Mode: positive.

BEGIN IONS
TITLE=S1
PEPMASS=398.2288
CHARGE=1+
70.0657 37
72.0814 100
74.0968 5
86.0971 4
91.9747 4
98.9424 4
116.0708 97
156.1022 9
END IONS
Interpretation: C19H32N3O6+; most likely C19H31N3O6 as [M+H]+. No structure assigned. (p = 0.99). Elutes at 2.9 min.
Assigned peaks: m/z 70.0657 C4H8N+; m/z 72.0814 C4H10N+; m/z 74.0968 C4H12N+; m/z 86.0971 C5H12N+; m/z 116.0708 C5H10NO2+; m/z 156.1022 C8H14NO2+

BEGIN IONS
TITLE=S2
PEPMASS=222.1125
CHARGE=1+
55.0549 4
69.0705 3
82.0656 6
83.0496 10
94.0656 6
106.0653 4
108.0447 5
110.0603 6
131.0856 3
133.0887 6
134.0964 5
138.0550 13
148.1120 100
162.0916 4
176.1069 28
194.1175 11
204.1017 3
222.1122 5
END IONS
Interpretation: C12H16NO3+; most likely C12H15NO3 as [M+H]+. No structure assigned. (p = 0.93). Elutes at 3.0 min.
Assigned peaks: m/z 55.0549 C4H7+; m/z 82.0656 C5H8N+; m/z 83.0496 C5H7O+; m/z 94.0656 C6H8N+; m/z 108.0447 C6H6NO+; m/z 110.0603 C6H8NO+; m/z 134.0964 C9H12N+ loss of C3H4O3; m/z 138.0550 C7H8NO2+ loss of C5H8O; m/z 148.1120 C10H14N+ loss of C2H2O3; m/z 162.0916 C10H12NO+ loss of C2H4O2; m/z 176.1069 C11H14NO+ loss of CH2O2; m/z 194.1175 C11H16NO2+ loss of CO; m/z 222.1122 precursor
Structure candidates for C12H15NO3 [M+H]+, most likely first: CCC(C)C1C(=O)OCc2ccc(C=O)n21: 15%; CC(C)CC1C(=O)OCc2ccc(C=O)n21: 12%; Cc1ccc(C=O)n1C1C(=O)OC(C)C1C (in silico): 3%; none of these: 70%

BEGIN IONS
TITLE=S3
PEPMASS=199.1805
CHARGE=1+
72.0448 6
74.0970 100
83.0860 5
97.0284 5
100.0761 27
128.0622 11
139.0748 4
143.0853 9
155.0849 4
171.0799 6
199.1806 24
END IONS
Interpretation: The ion is C11H23N2O+. Likely class: Organic carbonic acids and derivatives. Possibly formed in the source. (p = 0.98). Elutes at 3.1 min.
Assigned peaks: m/z 72.0448 C3H6NO+; m/z 74.0970 C4H12N+; m/z 83.0860 C6H11+; m/z 100.0761 C5H10NO+ loss of C6H13N; m/z 199.1806 precursor

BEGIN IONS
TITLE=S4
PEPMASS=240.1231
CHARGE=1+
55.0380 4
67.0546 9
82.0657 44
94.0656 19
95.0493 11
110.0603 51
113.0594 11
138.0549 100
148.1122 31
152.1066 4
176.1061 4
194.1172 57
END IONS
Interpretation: C12H18NO4+; most likely C12H17NO4 as [M+H]+. No structure assigned. (p = 0.95). Elutes at 3.1 min.
Assigned peaks: m/z 67.0546 C5H7+; m/z 82.0657 C5H8N+; m/z 94.0656 C6H8N+; m/z 95.0493 C6H7O+; m/z 110.0603 C6H8NO+; m/z 113.0594 C6H9O2+; m/z 138.0549 C7H8NO2+; m/z 148.1122 C10H14N+ loss of C2H4O4; m/z 152.1066 C9H14NO+ loss of C3H4O3; m/z 194.1172 C11H16NO2+ loss of CH2O2

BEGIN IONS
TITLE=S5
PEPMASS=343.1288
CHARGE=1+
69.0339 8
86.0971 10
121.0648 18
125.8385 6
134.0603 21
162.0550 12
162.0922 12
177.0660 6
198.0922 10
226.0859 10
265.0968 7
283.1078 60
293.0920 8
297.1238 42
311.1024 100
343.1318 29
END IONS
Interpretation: C18H19N2O5+; most likely C18H18N2O5 as [M+H]+. No structure assigned. (p = 0.87). Elutes at 2.9 min.
Assigned peaks: m/z 69.0339 C4H5O+; m/z 86.0971 C5H12N+; m/z 121.0648 C8H9O+; m/z 134.0603 C8H8NO+; m/z 162.0550 C9H8NO2+; m/z 162.0922 C10H12NO+; m/z 177.0660 C9H9N2O2+; m/z 198.0922 C13H12NO+; m/z 226.0859 C14H12NO2+; m/z 265.0968 C16H13N2O2+ loss of C2H6O3; m/z 283.1078 C16H15N2O3+ loss of C2H4O2; m/z 293.0920 C17H13N2O3+ loss of CH6O2; m/z 297.1238 C17H17N2O3+ loss of CH2O2; m/z 311.1024 C17H15N2O4+ loss of CH4O; m/z 343.1318 precursor

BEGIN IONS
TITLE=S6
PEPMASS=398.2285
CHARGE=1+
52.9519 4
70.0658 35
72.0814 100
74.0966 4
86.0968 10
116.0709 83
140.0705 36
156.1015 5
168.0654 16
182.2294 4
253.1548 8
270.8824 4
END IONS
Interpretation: C19H32N3O6+; most likely C19H31N3O6 as [M+H]+. No structure assigned. Likely class: Carboxylic acids and derivatives. (p = 0.97). Elutes at 3.2 min.
Assigned peaks: m/z 70.0658 C4H8N+; m/z 72.0814 C4H10N+; m/z 86.0968 C5H12N+; m/z 116.0709 C5H10NO2+; m/z 140.0705 C7H10NO2+; m/z 156.1015 C8H14NO2+; m/z 168.0654 C8H10NO3+; m/z 253.1548 C13H21N2O3+

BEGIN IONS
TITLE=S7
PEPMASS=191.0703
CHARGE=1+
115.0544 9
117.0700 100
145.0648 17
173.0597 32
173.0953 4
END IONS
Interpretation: The ion is C11H11O3+. (p = 1.00). Elutes at 3.0 min.
Assigned peaks: m/z 115.0544 C9H7+ loss of C2H4O3; m/z 117.0700 C9H9+ loss of C2H2O3; m/z 145.0648 C10H9O+ loss of CH2O2; m/z 173.0597 C11H9O2+ loss of H2O

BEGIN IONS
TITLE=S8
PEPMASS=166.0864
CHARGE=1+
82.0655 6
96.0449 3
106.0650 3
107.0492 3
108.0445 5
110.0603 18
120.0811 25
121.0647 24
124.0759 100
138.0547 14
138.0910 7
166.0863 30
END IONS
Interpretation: The ion is C9H12NO2+. (p = 1.00). Elutes at 3.0 min.
Assigned peaks: m/z 82.0655 C5H8N+ loss of C4H4O2; m/z 108.0445 C6H6NO+ loss of C3H6O; m/z 110.0603 C6H8NO+ loss of C3H4O; m/z 120.0811 C8H10N+ loss of CH2O2; m/z 121.0647 C8H9O+ loss of CH3NO; m/z 124.0759 C7H10NO+ loss of C2H2O; m/z 138.0547 C7H8NO2+ loss of C2H4; m/z 138.0910 C8H12NO+ loss of CO; m/z 166.0863 precursor

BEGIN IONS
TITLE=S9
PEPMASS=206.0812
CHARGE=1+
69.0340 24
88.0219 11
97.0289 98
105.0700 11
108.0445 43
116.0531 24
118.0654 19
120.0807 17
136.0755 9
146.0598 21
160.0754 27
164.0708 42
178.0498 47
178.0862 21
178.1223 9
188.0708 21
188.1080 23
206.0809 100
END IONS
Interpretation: The ion is C11H12NO3+. (p = 0.99). Elutes at 2.9 min.
Assigned peaks: m/z 69.0340 C4H5O+; m/z 97.0289 C5H5O2+; m/z 105.0700 C8H9+; m/z 108.0445 C6H6NO+ loss of C5H6O2; m/z 118.0654 C8H8N+ loss of C3H4O3; m/z 120.0807 C8H10N+ loss of C3H2O3; m/z 136.0755 C8H10NO+ loss of C3H2O2; m/z 146.0598 C9H8NO+ loss of C2H4O2; m/z 160.0754 C10H10NO+ loss of CH2O2; m/z 164.0708 C9H10NO2+ loss of C2H2O; m/z 178.0498 C9H8NO3+ loss of C2H4; m/z 178.0862 C10H12NO2+ loss of CO; m/z 188.0708 C11H10NO2+ loss of H2O; m/z 206.0809 precursor
Structure candidates for C11H11NO3 [M+H]+, most likely first: N-(4-hydroxyphenyl)-4-oxopent-2-enamide, CC(=O)C=CC(=O)Nc1ccc(O)cc1: 35%; none of these: 65%

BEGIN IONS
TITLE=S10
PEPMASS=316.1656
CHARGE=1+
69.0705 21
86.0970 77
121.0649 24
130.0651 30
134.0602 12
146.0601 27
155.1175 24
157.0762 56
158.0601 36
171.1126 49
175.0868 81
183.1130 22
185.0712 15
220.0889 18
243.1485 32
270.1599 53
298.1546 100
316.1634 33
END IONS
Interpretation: [M+H]+ of C17H21N3O3; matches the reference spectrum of CC(C)CC1NC(=O)C2CC3(O)c4ccccc4NC3N2C1=O. A positional isomer or stereoisomer could give the same spectrum. Elutes at 2.9 min.
Assigned peaks: m/z 86.0970 C5H12N+; m/z 130.0651 C9H8N+; m/z 134.0602 C8H8NO+; m/z 146.0601 C9H8NO+; m/z 155.1175 C8H15N2O+; m/z 157.0762 C10H9N2+; m/z 158.0601 C10H8NO+; m/z 171.1126 C8H15N2O2+; m/z 175.0868 C10H11N2O+; m/z 183.1130 C9H15N2O2+; m/z 185.0712 C11H9N2O+; m/z 270.1599 C16H20N3O+ loss of CH2O2; m/z 316.1634 precursor

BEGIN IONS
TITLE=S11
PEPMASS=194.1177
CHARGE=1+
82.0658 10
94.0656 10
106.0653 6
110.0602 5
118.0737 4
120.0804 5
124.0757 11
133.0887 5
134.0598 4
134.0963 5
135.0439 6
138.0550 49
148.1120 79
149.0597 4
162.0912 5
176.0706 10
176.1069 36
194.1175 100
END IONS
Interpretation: The ion is C11H16NO2+. (p = 1.00). Elutes at 3.0 min.
Assigned peaks: m/z 82.0658 C5H8N+; m/z 94.0656 C6H8N+; m/z 106.0653 C7H8N+ loss of C4H8O2; m/z 110.0602 C6H8NO+ loss of C5H8O; m/z 120.0804 C8H10N+ loss of C3H6O2; m/z 124.0757 C7H10NO+ loss of C4H6O; m/z 134.0598 C8H8NO+ loss of C3H8O; m/z 134.0963 C9H12N+ loss of C2H4O2; m/z 135.0439 C8H7O2+ loss of C3H9N; m/z 138.0550 C7H8NO2+ loss of C4H8; m/z 148.1120 C10H14N+ loss of CH2O2; m/z 149.0597 C9H9O2+ loss of C2H7N; m/z 162.0912 C10H12NO+ loss of CH4O; m/z 176.1069 C11H14NO+ loss of H2O; m/z 194.1175 precursor

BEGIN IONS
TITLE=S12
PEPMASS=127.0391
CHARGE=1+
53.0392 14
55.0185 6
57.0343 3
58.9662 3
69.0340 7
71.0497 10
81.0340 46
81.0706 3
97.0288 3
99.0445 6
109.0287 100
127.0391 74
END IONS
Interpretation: The ion is C6H7O3+. (p = 1.00). Elutes at 3.0 min.
Assigned peaks: m/z 53.0392 C4H5+ loss of C2H2O3; m/z 55.0185 C3H3O+ loss of C3H4O2; m/z 69.0340 C4H5O+ loss of C2H2O2; m/z 71.0497 C4H7O+ loss of C2O2; m/z 81.0340 C5H5O+ loss of CH2O2; m/z 99.0445 C5H7O2+ loss of CO; m/z 109.0287 C6H5O2+ loss of H2O; m/z 127.0391 precursor

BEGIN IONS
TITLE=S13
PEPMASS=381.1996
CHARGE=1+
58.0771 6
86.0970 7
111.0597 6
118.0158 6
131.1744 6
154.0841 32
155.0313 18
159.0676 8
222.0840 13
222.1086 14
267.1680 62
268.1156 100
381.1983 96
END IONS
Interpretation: C17H30N2NaO6+; most likely C17H30N2O6 as [M+Na]+. No structure assigned. Likely class: Carboxylic acids and derivatives. (p = 0.97). Elutes at 3.2 min.
Assigned peaks: m/z 86.0970 C5H12N+; m/z 154.0841 C6H13NNaO2+; m/z 155.0313 C5H8NaO4+; m/z 267.1680 C12H24N2NaO3+; m/z 268.1156 C11H19NNaO5+; m/z 381.1983 precursor
Structure candidates for C17H30N2O6 [M+Na]+, most likely first: CC(C)CC(NC(=O)C(CC(C)C)NC(=O)CCCC(=O)O)C(=O)O (in silico): 14%; CCC(C)C(NC(=O)C(CC(C)C)NC(=O)CCCC(=O)O)C(=O)O (in silico): 3%; none of these: 83%

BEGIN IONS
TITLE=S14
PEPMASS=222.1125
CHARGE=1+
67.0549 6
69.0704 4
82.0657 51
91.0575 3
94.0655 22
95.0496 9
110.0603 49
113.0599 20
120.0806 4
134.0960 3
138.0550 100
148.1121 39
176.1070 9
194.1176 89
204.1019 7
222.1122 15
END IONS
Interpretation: C12H16NO3+; most likely C12H15NO3 as [M+H]+. No structure assigned. (p = 0.80). Elutes at 3.2 min.
Assigned peaks: m/z 67.0549 C5H7+; m/z 69.0704 C5H9+; m/z 82.0657 C5H8N+; m/z 94.0655 C6H8N+; m/z 95.0496 C6H7O+; m/z 110.0603 C6H8NO+; m/z 113.0599 C6H9O2+; m/z 138.0550 C7H8NO2+ loss of C5H8O; m/z 148.1121 C10H14N+ loss of C2H2O3; m/z 176.1070 C11H14NO+ loss of CH2O2; m/z 194.1176 C11H16NO2+ loss of CO; m/z 204.1019 C12H14NO2+ loss of H2O; m/z 222.1122 precursor
Structure candidates for C12H15NO3 [M+H]+, most likely first: CCC(C)C1C(=O)OCc2ccc(C=O)n21: 31%; Cc1ccc(C=O)n1C1C(=O)OC(C)C1C (in silico): 3%; none of these: 66%

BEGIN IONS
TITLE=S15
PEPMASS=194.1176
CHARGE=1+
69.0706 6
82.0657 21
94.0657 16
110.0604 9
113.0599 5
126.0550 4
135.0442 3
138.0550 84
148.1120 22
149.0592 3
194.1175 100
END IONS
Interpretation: The ion is C11H16NO2+. Possibly formed in the source. (p = 1.00). Elutes at 3.2 min.
Assigned peaks: m/z 69.0706 C5H9+; m/z 82.0657 C5H8N+; m/z 94.0657 C6H8N+; m/z 110.0604 C6H8NO+ loss of C5H8O; m/z 113.0599 C6H9O2+ loss of C5H7N; m/z 126.0550 C6H8NO2+ loss of C5H8; m/z 138.0550 C7H8NO2+ loss of C4H8; m/z 148.1120 C10H14N+ loss of CH2O2; m/z 194.1175 precursor

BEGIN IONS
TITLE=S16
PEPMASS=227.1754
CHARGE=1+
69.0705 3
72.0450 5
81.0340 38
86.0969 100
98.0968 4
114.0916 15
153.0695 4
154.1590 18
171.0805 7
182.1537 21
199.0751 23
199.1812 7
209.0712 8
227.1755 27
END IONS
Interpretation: C12H23N2O2+; most likely C12H22N2O2 as [M+H]+. No structure assigned. Likely class: Carboxylic acids and derivatives. (p = 0.95). Elutes at 3.1 min.
Assigned peaks: m/z 72.0450 C3H6NO+; m/z 81.0340 C5H5O+; m/z 86.0969 C5H12N+; m/z 114.0916 C6H12NO+; m/z 154.1590 C10H20N+ loss of C2H3NO2; m/z 182.1537 C11H20NO+ loss of CH3NO; m/z 199.1812 C11H23N2O+ loss of CO; m/z 227.1755 precursor
Structure candidates, most likely first: Cyclo(L-leucyl-leucyl), CC(C)CC1NC(=O)C(CC(C)C)NC1=O as [M+H]+: 34%; Leucylleucine, CC(C)CC(N)C(=O)NC(CC(C)C)C(=O)O as [M+H-H2O]+: 5%; Cyclo-(Leu-Ile), CCC(C)C1N=C(O)C(CC(C)C)N=C1O as [M+H]+: 5%; none of these: 56%

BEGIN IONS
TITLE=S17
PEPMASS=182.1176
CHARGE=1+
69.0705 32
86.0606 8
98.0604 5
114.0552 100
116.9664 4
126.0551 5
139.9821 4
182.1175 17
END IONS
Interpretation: The ion is C10H16NO2+. (p = 1.00). Elutes at 3.2 min.
Assigned peaks: m/z 69.0705 C5H9+; m/z 86.0606 C4H8NO+ loss of C6H8O; m/z 98.0604 C5H8NO+ loss of C5H8O; m/z 114.0552 C5H8NO2+ loss of C5H8; m/z 126.0551 C6H8NO2+ loss of C4H8; m/z 182.1175 precursor

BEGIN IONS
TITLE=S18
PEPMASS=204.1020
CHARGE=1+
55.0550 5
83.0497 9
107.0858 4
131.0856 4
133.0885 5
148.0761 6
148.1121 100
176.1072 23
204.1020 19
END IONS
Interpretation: The ion is C12H14NO2+. Possibly formed in the source. (p = 0.99). Elutes at 3.0 min.
Assigned peaks: m/z 55.0550 C4H7+; m/z 83.0497 C5H7O+; m/z 131.0856 C10H11+ loss of C2H3NO2; m/z 148.0761 C9H10NO+ loss of C3H4O; m/z 148.1121 C10H14N+ loss of C2O2; m/z 176.1072 C11H14NO+ loss of CO; m/z 204.1020 precursor

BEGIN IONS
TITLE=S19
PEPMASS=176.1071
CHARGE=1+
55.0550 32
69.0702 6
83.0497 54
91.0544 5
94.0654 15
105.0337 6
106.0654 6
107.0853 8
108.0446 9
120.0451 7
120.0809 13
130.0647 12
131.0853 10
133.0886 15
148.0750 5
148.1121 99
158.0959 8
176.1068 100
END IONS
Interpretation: The ion is C11H14NO+. (p = 0.99). Elutes at 3.0 min.
Assigned peaks: m/z 55.0550 C4H7+; m/z 69.0702 C5H9+; m/z 83.0497 C5H7O+ loss of C6H7N; m/z 91.0544 C7H7+ loss of C4H7NO; m/z 94.0654 C6H8N+ loss of C5H6O; m/z 105.0337 C7H5O+ loss of C4H9N; m/z 106.0654 C7H8N+ loss of C4H6O; m/z 107.0853 C8H11+ loss of C3H3NO; m/z 108.0446 C6H6NO+ loss of C5H8; m/z 120.0451 C7H6NO+ loss of C4H8; m/z 120.0809 C8H10N+ loss of C3H4O; m/z 130.0647 C9H8N+ loss of C2H6O; m/z 131.0853 C10H11+ loss of CH3NO; m/z 148.0750 C9H10NO+ loss of C2H4; m/z 148.1121 C10H14N+ loss of CO; m/z 158.0959 C11H12N+ loss of H2O; m/z 176.1068 precursor

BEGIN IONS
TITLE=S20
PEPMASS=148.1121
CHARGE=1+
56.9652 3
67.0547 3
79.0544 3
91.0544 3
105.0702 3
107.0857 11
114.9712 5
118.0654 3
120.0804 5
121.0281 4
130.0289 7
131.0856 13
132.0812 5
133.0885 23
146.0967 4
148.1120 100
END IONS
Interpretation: The ion is C10H14N+. (p = 1.00). Elutes at 3.2 min.
Assigned peaks: m/z 67.0547 C5H7+ loss of C5H7N; m/z 79.0544 C6H7+ loss of C4H7N; m/z 91.0544 C7H7+ loss of C3H7N; m/z 105.0702 C8H9+ loss of C2H5N; m/z 107.0857 C8H11+ loss of C2H3N; m/z 118.0654 C8H8N+ loss of C2H6; m/z 120.0804 C8H10N+ loss of C2H4; m/z 131.0856 C10H11+ loss of NH3; m/z 132.0812 C9H10N+ loss of CH4; m/z 148.1120 precursor

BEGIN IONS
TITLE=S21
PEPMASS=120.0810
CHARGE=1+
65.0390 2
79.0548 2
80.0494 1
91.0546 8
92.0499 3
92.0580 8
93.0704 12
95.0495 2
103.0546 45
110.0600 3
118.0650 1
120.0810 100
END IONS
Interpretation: The ion is C8H10N+. Likely class: Organonitrogen compounds. (p = 1.00). Elutes at 3.1 min.
Assigned peaks: m/z 65.0390 C5H5+ loss of C3H5N; m/z 79.0548 C6H7+ loss of C2H3N; m/z 91.0546 C7H7+ loss of CH3N; m/z 92.0499 C6H6N+ loss of C2H4; m/z 93.0704 C7H9+ loss of HCN; m/z 103.0546 C8H7+ loss of NH3; m/z 120.0810 precursor

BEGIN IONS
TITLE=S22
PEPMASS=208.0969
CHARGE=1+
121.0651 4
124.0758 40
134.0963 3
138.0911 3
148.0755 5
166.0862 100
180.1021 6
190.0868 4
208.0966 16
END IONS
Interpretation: C11H14NO3+; most likely C11H13NO3 as [M+H]+. No structure assigned. (p = 0.94). Elutes at 3.0 min.
Assigned peaks: m/z 124.0758 C7H10NO+ loss of C4H4O2; m/z 148.0755 C9H10NO+ loss of C2H4O2; m/z 166.0862 C9H12NO2+ loss of C2H2O; m/z 180.1021 C10H14NO2+ loss of CO; m/z 190.0868 C11H12NO2+ loss of H2O; m/z 208.0966 precursor

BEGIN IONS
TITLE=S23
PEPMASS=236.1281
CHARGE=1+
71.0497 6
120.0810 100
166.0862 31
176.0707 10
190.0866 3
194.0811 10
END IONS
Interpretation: Level 2: Phe-C4:0 | C13H17NO3 | [M+H]+ | O=C(CCC)NC(Cc1ccccc1)C(=O)O. Elutes at 3.1 min.
Assigned peaks: m/z 71.0497 C4H7O+ (piece *C(=O)CCC); m/z 120.0810 C8H10N+ phenylalanine immonium; m/z 166.0862 C9H12NO2+ (piece *NC(Cc1ccccc1)C(=O)O)

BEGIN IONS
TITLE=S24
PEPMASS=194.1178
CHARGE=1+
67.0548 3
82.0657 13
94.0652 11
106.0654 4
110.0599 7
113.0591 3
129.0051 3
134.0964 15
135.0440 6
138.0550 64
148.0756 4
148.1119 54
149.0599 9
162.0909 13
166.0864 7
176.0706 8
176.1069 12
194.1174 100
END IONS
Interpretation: C11H16NO2+; most likely C11H15NO2 as [M+H]+. No structure assigned. (p = 0.91). Elutes at 2.9 min.
Assigned peaks: m/z 67.0548 C5H7+; m/z 82.0657 C5H8N+; m/z 94.0652 C6H8N+; m/z 106.0654 C7H8N+ loss of C4H8O2; m/z 110.0599 C6H8NO+ loss of C5H8O; m/z 113.0591 C6H9O2+ loss of C5H7N; m/z 134.0964 C9H12N+ loss of C2H4O2; m/z 135.0440 C8H7O2+ loss of C3H9N; m/z 138.0550 C7H8NO2+ loss of C4H8; m/z 148.0756 C9H10NO+ loss of C2H6O; m/z 148.1119 C10H14N+ loss of CH2O2; m/z 149.0599 C9H9O2+ loss of C2H7N; m/z 162.0909 C10H12NO+ loss of CH4O; m/z 166.0864 C9H12NO2+ loss of C2H4; m/z 176.1069 C11H14NO+ loss of H2O; m/z 194.1174 precursor

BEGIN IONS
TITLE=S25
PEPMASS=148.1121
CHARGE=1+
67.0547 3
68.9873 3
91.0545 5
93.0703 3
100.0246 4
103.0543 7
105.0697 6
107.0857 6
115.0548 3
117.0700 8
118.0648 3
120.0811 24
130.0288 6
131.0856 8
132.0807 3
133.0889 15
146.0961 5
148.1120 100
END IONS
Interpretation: The ion is C10H14N+. (p = 1.00). Elutes at 3.0 min.
Assigned peaks: m/z 67.0547 C5H7+ loss of C5H7N; m/z 91.0545 C7H7+ loss of C3H7N; m/z 93.0703 C7H9+ loss of C3H5N; m/z 103.0543 C8H7+ loss of C2H7N; m/z 105.0697 C8H9+ loss of C2H5N; m/z 107.0857 C8H11+ loss of C2H3N; m/z 117.0700 C9H9+ loss of CH5N; m/z 118.0648 C8H8N+ loss of C2H6; m/z 120.0811 C8H10N+ loss of C2H4; m/z 131.0856 C10H11+ loss of NH3; m/z 132.0807 C9H10N+ loss of CH4; m/z 133.0889 C9H11N+•; m/z 148.1120 precursor

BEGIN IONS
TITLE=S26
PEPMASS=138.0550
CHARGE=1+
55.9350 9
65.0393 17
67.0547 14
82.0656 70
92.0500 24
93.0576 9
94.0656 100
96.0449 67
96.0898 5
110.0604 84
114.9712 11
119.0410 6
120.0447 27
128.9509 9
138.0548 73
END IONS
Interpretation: The ion is C7H8NO2+. Likely class: Pyridines and derivatives. (p = 1.00). Elutes at 3.2 min.
Assigned peaks: m/z 65.0393 C5H5+ loss of C2H3NO2; m/z 67.0547 C5H7+ loss of C2HNO2; m/z 82.0656 C5H8N+ loss of C2O2; m/z 92.0500 C6H6N+ loss of CH2O2; m/z 94.0656 C6H8N+ loss of CO2; m/z 96.0449 C5H6NO+ loss of C2H2O; m/z 110.0604 C6H8NO+ loss of CO; m/z 120.0447 C7H6NO+ loss of H2O; m/z 138.0548 precursor

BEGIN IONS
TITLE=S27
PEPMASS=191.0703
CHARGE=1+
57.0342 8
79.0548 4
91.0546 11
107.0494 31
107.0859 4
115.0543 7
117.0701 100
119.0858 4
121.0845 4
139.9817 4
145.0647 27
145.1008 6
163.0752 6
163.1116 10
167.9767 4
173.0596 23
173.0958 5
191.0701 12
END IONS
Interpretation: The ion is C11H11O3+. (p = 1.00). Elutes at 3.1 min.
Assigned peaks: m/z 57.0342 C3H5O+; m/z 79.0548 C6H7+; m/z 91.0546 C7H7+; m/z 107.0494 C7H7O+ loss of C4H4O2; m/z 115.0543 C9H7+ loss of C2H4O3; m/z 117.0701 C9H9+ loss of C2H2O3; m/z 145.0647 C10H9O+ loss of CH2O2; m/z 163.0752 C10H11O2+ loss of CO; m/z 173.0596 C11H9O2+ loss of H2O; m/z 191.0701 precursor

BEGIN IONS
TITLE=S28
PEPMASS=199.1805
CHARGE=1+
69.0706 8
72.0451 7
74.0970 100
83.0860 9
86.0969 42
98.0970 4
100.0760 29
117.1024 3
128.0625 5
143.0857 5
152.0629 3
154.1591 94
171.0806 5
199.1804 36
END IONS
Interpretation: The ion is C11H23N2O+. Possibly formed in the source. (p = 0.98). Elutes at 2.9 min.
Assigned peaks: m/z 69.0706 C5H9+; m/z 72.0451 C3H6NO+; m/z 74.0970 C4H12N+; m/z 83.0860 C6H11+; m/z 86.0969 C5H12N+; m/z 100.0760 C5H10NO+ loss of C6H13N; m/z 154.1591 C10H20N+ loss of CH3NO; m/z 199.1804 precursor

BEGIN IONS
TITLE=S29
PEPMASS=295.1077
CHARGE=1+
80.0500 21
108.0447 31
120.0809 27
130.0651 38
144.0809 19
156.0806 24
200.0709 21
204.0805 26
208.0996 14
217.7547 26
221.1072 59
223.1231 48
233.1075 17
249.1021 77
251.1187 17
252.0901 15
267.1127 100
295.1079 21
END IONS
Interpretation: C17H15N2O3+; most likely C17H14N2O3 as [M+H]+. No structure assigned. (p = 0.97). Elutes at 3.2 min.
Assigned peaks: m/z 80.0500 C5H6N+; m/z 108.0447 C6H6NO+; m/z 120.0809 C8H10N+; m/z 130.0651 C9H8N+; m/z 144.0809 C10H10N+; m/z 156.0806 C11H10N+; m/z 200.0709 C12H10NO2+ loss of C5H5NO; m/z 204.0805 C15H10N+ loss of C2H5NO3; m/z 208.0996 C14H12N2+•; m/z 221.1072 C15H13N2+ loss of C2H2O3; m/z 223.1231 C15H15N2+ loss of C2O3; m/z 233.1075 C16H13N2+ loss of CH2O3; m/z 249.1021 C16H13N2O+ loss of CH2O2; m/z 251.1187 C16H15N2O+ loss of CO2; m/z 252.0901 C15H12N2O2+•; m/z 267.1127 C16H15N2O2+ loss of CO; m/z 295.1079 precursor
Structure candidates for C17H14N2O3 [M+H]+, most likely first: O=Cc1ccc2n1C(Cc1c[nH]c3ccccc13)C(=O)OC2: 10%; O=Cc1ccc2n1C(C(=O)O)Cc1c([nH]c3ccccc13)C2 (in silico): 4%; none of these: 86%

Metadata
Listed for the study as a whole: Botrytis cinerea, Bacillus subtilis
Instrument: Q Exactive HF
Method: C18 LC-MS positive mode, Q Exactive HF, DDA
Study: Botrytis-Bacillus - Interaction
